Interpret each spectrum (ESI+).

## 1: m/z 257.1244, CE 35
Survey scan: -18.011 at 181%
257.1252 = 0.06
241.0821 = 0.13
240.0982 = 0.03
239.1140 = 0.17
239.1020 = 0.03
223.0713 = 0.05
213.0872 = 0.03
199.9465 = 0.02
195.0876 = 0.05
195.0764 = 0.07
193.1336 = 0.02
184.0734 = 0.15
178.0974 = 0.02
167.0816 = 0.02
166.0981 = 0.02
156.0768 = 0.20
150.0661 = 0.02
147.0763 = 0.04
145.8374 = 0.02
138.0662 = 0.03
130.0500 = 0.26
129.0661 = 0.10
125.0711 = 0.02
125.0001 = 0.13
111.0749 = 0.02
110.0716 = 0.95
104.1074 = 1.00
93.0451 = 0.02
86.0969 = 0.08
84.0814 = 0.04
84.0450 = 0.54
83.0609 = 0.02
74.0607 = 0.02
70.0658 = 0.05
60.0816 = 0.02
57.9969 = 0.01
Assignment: Likely formula C10H16N4O4 ([M+H]+, ion C10H17N4O4+). Likely class: Carboxylic acids and derivatives. RT = 5.0 min.
Peak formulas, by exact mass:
- 70.0658 C4H8N+
- 84.0450 C4H6NO+
- 86.0969 C5H12N+
- 104.1074 C5H14NO+
- 110.0716 C5H8N3+
- 129.0661 C5H9N2O2+
- 130.0500 C5H8NO3+
- 147.0763 C5H11N2O3+
- 156.0768 C6H10N3O2+
- 195.0764 C9H11N2O3+ (loss of CH6N2O)
- 195.0876 C8H11N4O2+ (loss of C2H6O2)
- 239.1140 C10H15N4O3+ (loss of H2O)
- 257.1252 C10H17N4O4+ (precursor)
Candidates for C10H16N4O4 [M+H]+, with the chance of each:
- 0.44 Histidylthreonine, CC(O)C(NC(=O)C(N)Cc1c[nH]cn1)C(=O)O
- 0.56 not listed

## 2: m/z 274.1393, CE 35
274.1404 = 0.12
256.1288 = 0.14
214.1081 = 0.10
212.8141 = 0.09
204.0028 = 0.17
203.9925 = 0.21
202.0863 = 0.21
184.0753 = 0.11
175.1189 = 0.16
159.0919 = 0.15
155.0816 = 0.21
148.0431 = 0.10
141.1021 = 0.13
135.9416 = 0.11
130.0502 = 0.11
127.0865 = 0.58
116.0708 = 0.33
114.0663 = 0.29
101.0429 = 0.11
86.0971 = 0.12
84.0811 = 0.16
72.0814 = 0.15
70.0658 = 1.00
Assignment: Ion formula probably C11H20N3O5+. RT = 4.9 min.
Peak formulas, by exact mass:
- 70.0658 C4H8N+
- 72.0814 C4H10N+
- 84.0811 C5H10N+
- 86.0971 C5H12N+
- 114.0663 C4H8N3O+
- 116.0708 C5H10NO2+
- 127.0865 C6H11N2O+
- 130.0502 C5H8NO3+
- 141.1021 C7H13N2O+
- 155.0816 C7H11N2O2+
- 159.0919 C10H11N2+
- 214.1081 C10H16NO4+ (loss of CH4N2O)
- 256.1288 C11H18N3O4+ (loss of H2O)
- 274.1404 C11H20N3O5+ (precursor)
Candidates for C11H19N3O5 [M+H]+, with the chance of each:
- 0.14 Gly-Pro-Thr, CC(O)C(NC(=O)C1CCCN1C(=O)CN)C(=O)O
- 0.12 Thr-Pro-Gly, CC(O)C(N)C(=O)N1CCCC1C(=O)NCC(=O)O
- 0.03 Pro-Thr-Gly, CC(O)C(NC(=O)C1CCCN1)C(=O)NCC(=O)O
- 0.71 not listed

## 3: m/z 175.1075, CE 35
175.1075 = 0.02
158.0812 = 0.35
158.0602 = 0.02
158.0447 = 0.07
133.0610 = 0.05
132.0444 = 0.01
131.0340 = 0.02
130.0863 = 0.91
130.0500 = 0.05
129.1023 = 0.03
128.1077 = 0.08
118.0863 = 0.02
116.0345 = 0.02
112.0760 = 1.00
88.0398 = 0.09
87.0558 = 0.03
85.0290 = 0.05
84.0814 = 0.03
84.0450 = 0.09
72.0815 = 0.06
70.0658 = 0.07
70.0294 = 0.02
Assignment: The ion is C7H15N2O3+. Likely class: Carboxylic acids and derivatives. RT = 4.9 min.
Peak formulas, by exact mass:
- 70.0658 C4H8N+
- 72.0815 C4H10N+
- 84.0450 C4H6NO+ (loss of C3H9NO2)
- 85.0290 C4H5O2+ (loss of C3H10N2O)
- 88.0398 C3H6NO2+ (loss of C4H9NO)
- 112.0760 C6H10NO+ (loss of CH5NO2)
- 130.0500 C5H8NO3+ (loss of C2H7N)
- 130.0863 C6H12NO2+ (loss of CH3NO)
- 133.0610 C4H9N2O3+ (loss of C3H6)
- 158.0812 C7H12NO3+ (loss of NH3)
- 175.1075 C7H15N2O3+ (precursor)

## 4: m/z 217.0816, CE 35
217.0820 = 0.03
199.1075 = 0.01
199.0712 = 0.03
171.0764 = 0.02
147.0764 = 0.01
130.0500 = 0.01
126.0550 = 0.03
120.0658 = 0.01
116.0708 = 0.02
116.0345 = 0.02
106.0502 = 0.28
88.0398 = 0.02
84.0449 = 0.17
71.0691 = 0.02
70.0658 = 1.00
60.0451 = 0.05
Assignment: The ion is C8H13N2O5+. Likely class: Carboxylic acids and derivatives. RT = 4.8 min.
Peak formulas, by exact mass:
- 60.0451 C2H6NO+
- 70.0658 C4H8N+
- 84.0449 C4H6NO+
- 106.0502 C3H8NO3+
- 217.0820 C8H13N2O5+ (precursor)
Candidates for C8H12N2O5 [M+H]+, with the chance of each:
- 0.41 O=C1CCC(C(=O)NC(CO)C(=O)O)N1
- 0.59 not listed

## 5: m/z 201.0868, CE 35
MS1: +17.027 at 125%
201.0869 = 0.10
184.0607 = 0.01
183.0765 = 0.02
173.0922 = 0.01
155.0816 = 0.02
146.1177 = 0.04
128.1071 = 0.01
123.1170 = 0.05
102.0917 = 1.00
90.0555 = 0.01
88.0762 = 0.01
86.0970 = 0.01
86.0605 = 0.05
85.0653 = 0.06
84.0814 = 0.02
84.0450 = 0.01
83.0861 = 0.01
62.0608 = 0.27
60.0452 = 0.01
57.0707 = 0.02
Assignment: The ion is C8H13N2O4+. Likely class: Carboxylic acids and derivatives. RT = 4.9 min.
Peak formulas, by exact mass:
- 62.0608 C2H8NO+
- 85.0653 C5H9O+
- 86.0605 C4H8NO+
- 102.0917 C5H12NO+ (loss of C3HNO3)
- 201.0869 C8H13N2O4+ (precursor)

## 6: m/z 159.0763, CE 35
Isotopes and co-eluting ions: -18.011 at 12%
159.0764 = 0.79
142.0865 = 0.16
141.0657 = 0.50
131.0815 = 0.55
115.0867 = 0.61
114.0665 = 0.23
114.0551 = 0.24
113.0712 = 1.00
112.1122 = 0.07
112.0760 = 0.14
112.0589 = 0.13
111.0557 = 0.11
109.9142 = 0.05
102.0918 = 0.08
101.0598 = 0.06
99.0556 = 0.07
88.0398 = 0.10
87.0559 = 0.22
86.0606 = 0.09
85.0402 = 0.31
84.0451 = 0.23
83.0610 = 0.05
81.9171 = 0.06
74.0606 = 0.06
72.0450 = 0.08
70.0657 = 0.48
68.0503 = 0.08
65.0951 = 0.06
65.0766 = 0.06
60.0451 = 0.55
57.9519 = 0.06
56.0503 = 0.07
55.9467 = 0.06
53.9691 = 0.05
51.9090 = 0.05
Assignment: The ion is C6H11N2O3+. Likely class: Carboxylic acids and derivatives. RT = 4.8 min.
Peak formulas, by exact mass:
- 56.0503 C3H6N+
- 60.0451 C2H6NO+ (loss of C4H5NO2)
- 68.0503 C4H6N+ (loss of C2H5NO3)
- 70.0657 C4H8N+ (loss of C2H3NO3)
- 72.0450 C3H6NO+ (loss of C3H5NO2)
- 74.0606 C3H8NO+ (loss of C3H3NO2)
- 83.0610 C4H7N2+ (loss of C2H4O3)
- 84.0451 C4H6NO+ (loss of C2H5NO2)
- 85.0402 C3H5N2O+ (loss of C3H6O2)
- 86.0606 C4H8NO+ (loss of C2H3NO2)
- 87.0559 C3H7N2O+ (loss of C3H4O2)
- 88.0398 C3H6NO2+ (loss of C3H5NO)
- 99.0556 C4H7N2O+ (loss of C2H4O2)
- 101.0598 C5H9O2+ (loss of CH2N2O)
- 111.0557 C5H7N2O+ (loss of CH4O2)
- 113.0712 C5H9N2O+ (loss of CH2O2)
- 114.0551 C5H8NO2+ (loss of CH3NO)
- 115.0867 C5H11N2O+ (loss of CO2)
- 131.0815 C5H11N2O2+ (loss of CO)
- 141.0657 C6H9N2O2+ (loss of H2O)
- 159.0764 C6H11N2O3+ (precursor)

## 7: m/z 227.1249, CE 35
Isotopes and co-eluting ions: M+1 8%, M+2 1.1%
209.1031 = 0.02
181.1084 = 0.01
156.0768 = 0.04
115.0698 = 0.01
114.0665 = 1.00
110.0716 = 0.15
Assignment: The ion is C8H15N6O2+. RT = 4.8 min.
Peak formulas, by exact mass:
- 110.0716 C5H8N3+
- 114.0665 C4H8N3O+
- 156.0768 C6H10N3O2+ (loss of C2H5N3)

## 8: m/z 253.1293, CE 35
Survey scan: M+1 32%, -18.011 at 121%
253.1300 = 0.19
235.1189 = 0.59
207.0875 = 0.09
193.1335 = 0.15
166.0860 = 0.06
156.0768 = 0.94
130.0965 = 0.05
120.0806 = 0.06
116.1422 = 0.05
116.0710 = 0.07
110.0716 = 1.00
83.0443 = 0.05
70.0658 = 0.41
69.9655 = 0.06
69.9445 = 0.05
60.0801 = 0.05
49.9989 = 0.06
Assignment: No annotation. RT = 4.8 min

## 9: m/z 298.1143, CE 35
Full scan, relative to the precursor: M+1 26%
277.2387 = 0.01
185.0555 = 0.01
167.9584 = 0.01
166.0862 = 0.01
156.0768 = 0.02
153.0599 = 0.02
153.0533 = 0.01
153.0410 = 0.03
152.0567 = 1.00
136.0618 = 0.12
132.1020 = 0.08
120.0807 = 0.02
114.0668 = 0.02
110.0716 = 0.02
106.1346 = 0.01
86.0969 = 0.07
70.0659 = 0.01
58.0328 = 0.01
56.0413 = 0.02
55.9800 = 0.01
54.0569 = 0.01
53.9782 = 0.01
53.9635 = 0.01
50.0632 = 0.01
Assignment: The ion is C11H16N5O5+. RT = 4.8 min.
Peak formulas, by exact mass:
- 86.0969 C5H12N+
- 136.0618 C5H6N5+
- 152.0567 C5H6N5O+

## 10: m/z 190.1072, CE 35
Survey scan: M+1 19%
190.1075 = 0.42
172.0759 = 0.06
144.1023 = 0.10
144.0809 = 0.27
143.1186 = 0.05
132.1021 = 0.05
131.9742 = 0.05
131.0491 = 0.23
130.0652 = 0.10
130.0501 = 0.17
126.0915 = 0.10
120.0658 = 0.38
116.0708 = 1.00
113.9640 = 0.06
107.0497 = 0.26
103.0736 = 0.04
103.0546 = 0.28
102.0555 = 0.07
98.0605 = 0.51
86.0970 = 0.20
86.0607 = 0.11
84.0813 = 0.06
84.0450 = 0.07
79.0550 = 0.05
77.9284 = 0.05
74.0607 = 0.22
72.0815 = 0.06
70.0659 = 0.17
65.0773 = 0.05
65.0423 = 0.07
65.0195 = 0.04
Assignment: The ion is C8H16NO4+. Likely class: Carboxylic acids and derivatives. RT = 5.0 min.
Peak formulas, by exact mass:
- 70.0659 C4H8N+
- 72.0815 C4H10N+
- 74.0607 C3H8NO+
- 79.0550 C6H7+
- 84.0450 C4H6NO+
- 84.0813 C5H10N+
- 86.0607 C4H8NO+
- 86.0970 C5H12N+
- 98.0605 C5H8NO+ (loss of C3H8O3)
- 102.0555 C4H8NO2+ (loss of C4H8O2)
- 107.0497 C7H7O+ (loss of CH9NO3)
- 116.0708 C5H10NO2+ (loss of C3H6O2)
- 120.0658 C4H10NO3+ (loss of C4H6O)
- 126.0915 C7H12NO+ (loss of CH2O2 + H2O)
- 130.0501 C5H8NO3+ (loss of C3H8O)
- 132.1021 C6H14NO2+ (loss of C2H2O2)
- 144.1023 C7H14NO2+ (loss of CH2O2)
- 190.1075 C8H16NO4+ (precursor)

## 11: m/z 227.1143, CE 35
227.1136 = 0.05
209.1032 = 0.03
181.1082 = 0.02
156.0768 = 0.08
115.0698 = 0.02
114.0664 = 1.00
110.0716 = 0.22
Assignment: Likely formula C9H14N4O3 ([M+H]+, ion C9H15N4O3+). RT = 4.9 min.
Peak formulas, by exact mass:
- 110.0716 C5H8N3+
- 114.0664 C4H8N3O+
- 156.0768 C6H10N3O2+ (loss of C3H5NO)
- 227.1136 C9H15N4O3+ (precursor)

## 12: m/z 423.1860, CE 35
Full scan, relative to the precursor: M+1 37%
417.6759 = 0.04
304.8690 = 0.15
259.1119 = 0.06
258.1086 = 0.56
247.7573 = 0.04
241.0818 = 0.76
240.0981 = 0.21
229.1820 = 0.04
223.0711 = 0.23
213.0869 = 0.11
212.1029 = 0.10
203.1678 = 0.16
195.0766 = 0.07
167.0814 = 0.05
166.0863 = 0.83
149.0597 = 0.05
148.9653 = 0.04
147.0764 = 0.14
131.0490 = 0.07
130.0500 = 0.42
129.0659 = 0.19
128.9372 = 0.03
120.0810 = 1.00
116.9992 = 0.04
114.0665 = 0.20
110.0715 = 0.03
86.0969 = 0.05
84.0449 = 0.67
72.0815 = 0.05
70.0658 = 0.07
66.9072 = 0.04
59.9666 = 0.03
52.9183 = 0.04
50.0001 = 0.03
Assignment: Likely formula C19H26N4O7 ([M+H]+, ion C19H27N4O7+). RT = 4.7 min.
Peak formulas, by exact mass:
- 70.0658 C4H8N+
- 72.0815 C4H10N+
- 84.0449 C4H6NO+
- 86.0969 C5H12N+
- 114.0665 C4H8N3O+
- 120.0810 C8H10N+
- 129.0659 C5H9N2O2+
- 130.0500 C5H8NO3+
- 131.0490 C9H7O+
- 147.0764 C5H11N2O3+
- 149.0597 C9H9O2+
- 166.0863 C9H12NO2+
- 167.0814 C8H11N2O2+
- 195.0766 C9H11N2O3+
- 203.1678 C14H21N+•
- 212.1029 C9H14N3O3+
- 213.0869 C9H13N2O4+
- 223.0711 C10H11N2O4+
- 240.0981 C10H14N3O4+
- 241.0818 C10H13N2O5+
- 258.1086 C10H16N3O5+
Candidates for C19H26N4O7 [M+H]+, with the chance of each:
- 0.30 Glu-Gln-Phe, NC(=O)CCC(NC(=O)C(N)CCC(=O)O)C(=O)NC(Cc1ccccc1)C(=O)O
- 0.06 Gln-Glu-Phe, NC(=O)CCC(N)C(=O)NC(CCC(=O)O)C(=O)NC(Cc1ccccc1)C(=O)O
- 0.64 not listed

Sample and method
Organism: Bacteroides thetaiotaomicron
MS platform: Thermo Q-Exactive HF
Study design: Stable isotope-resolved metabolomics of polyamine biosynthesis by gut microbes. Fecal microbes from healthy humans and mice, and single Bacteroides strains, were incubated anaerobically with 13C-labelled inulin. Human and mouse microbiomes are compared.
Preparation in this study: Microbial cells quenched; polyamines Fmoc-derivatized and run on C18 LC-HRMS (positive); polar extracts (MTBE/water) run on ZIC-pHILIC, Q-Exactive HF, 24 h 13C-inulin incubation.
Material: microbial cells
Strain: ATCC 29148
Time: 24 h
Treatment: 13C-labelled inulin tracer
Method: HILIC-HRMS
Study: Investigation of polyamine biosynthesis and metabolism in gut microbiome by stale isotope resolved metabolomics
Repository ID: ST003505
